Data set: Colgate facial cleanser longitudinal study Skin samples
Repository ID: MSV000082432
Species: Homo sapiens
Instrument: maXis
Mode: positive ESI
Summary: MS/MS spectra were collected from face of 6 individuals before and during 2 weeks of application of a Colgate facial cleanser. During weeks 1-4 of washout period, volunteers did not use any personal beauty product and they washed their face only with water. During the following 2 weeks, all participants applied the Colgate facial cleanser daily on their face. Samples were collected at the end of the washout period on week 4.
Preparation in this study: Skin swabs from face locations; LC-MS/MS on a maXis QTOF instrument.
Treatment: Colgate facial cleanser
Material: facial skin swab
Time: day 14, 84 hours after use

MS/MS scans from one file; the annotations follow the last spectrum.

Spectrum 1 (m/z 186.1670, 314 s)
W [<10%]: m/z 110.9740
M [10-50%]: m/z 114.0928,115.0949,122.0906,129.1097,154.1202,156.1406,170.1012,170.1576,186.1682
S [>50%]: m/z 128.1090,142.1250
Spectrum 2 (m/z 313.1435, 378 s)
W [<10%]: m/z 121.1036,135.0698,149.1337 [C11H17+],150.0213,159.0703,159.1118,179.1387,201.1577,206.0832,223.2009,237.2144,253.2178,265.0724,269.2701,279.2317,295.2298,297.2507
M [10-50%]: m/z 149.0229 [C8H5O3+],149.0533,175.1486,197.1487,205.0865 [C12H13O3+],311.2371
S [>50%]: m/z 91.0552 [C7H7+]
Spectrum 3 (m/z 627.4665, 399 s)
W [<10%]: m/z 107.0874,109.1000 [C8H13+],115.0736,135.1006 [C6H15O3+],175.0985,178.1177,179.1255,195.1169 [C15H15+],213.2201 [C14H29O+],229.1658,241.2189,265.1651 [C12H25O6+],267.1837,283.1717,327.2037 [C14H31O8+],345.2961,353.2195 [C16H33O8+],371.2383,583.4473,625.4016
M [10-50%]: m/z 89.0595 [C4H9O2+],133.0869 [C6H13O3+],177.1121 [C8H17O4+],221.1379 [C10H21O5+],257.2479 [C16H33O2+],301.2715 [C18H37O3+],459.2836
S [>50%]: m/z 627.4674 [C32H67O11+ precursor]
Spectrum 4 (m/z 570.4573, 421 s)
W [<10%]: m/z 89.0592 [C4H9O2+],183.2078,195.1261,206.1440,215.1816,221.1370 [C10H21O5+],271.2631 [C17H35O2+],283.1717,288.0877,292.2046,327.2000 [C14H31O8+],340.2975,371.2332,372.2332,428.3445,489.2774,510.3244,511.4126,529.2836,530.2919,567.4395,568.4567
M [10-50%]: m/z 133.0840,177.1113 [C8H17O4+],509.4083 [C27H57O8+ (C2H7NO lost)],553.4263 [C29H61O9+ (NH3 lost)],554.4362
S [>50%]: m/z 570.4567 [C29H64NO9+ precursor]
Spectrum 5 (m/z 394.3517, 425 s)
W [<10%]: m/z 83.0798,89.0605,125.0798,127.1478,133.0908,149.1330,151.0951,151.1491,167.1152,173.1350,175.0771,177.1046,187.0268,196.1220,197.1290,271.2678,275.2749,292.2026,297.2454,317.3047,334.3004,353.2560,379.3323
M [10-50%]: m/z 107.0722,195.1221 [C8H19O5+],333.2997 [C19H41O4+ (C2H7NO lost)],378.3294
S [>50%]: m/z 377.3263 [C21H45O5+ (NH3 lost)]
Spectrum 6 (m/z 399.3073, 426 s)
W [<10%]: m/z 86.1057,89.0597,108.0750,187.0270,189.0182,256.2614,296.3060,310.3056,317.3044 [C19H41O3+ (C2H3NaO2 lost)],318.3120,371.3637,382.3174,397.2688
M [10-50%]: m/z 107.0701 [C4H11O3+]
S [>50%]: m/z 399.3066 [C21H44NaO5+ precursor]

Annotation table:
1 (186.1670): Unassigned.
2 (313.1435): [M+H]+ of C19H20O4: Benzyl butyl phthalate, CCCCOC(=O)c1ccccc1C(=O)OCc1ccccc1, or an isomer much like it. Likely class: Benzene and substituted derivatives.
Candidates for C19H20O4 [M+H]+, with the chance of each: Benzyl butyl phthalate, CCCCOC(=O)c1ccccc1C(=O)OCc1ccccc1 47% | other 53%
3 (627.4665): Likely formula C32H66O11 ([M+H]+, ion C32H67O11+). Likely class: Organooxygen compounds.
Candidates for C32H66O11 [M+H]+, with the chance of each: CCCCCCCCCCCCOCCOCCOCCOCCOCCOCCOCCOCCOCCOCCO 46% | other 54%
4 (570.4573): Likely formula C29H60O9 ([M+NH4]+, ion C29H64NO9+). Likely class: Organooxygen compounds.
Candidates for C29H60O9 [M+NH4]+, with the chance of each: CCCCCCCCCCCCCOCCOCCOCCOCCOCCOCCOCCOCCO 33% | CC(C)CCCCCCCCCCOCCOCCOCCOCCOCCOCCOCCOCCO 7% | other 60%
5 (394.3517): Composition C21H48NO5+; not identified further. Likely class: Organooxygen compounds.
6 (399.3073): Likely formula C21H44O5 ([M+Na]+, ion C21H44NaO5+). This ion alone may not settle the call.
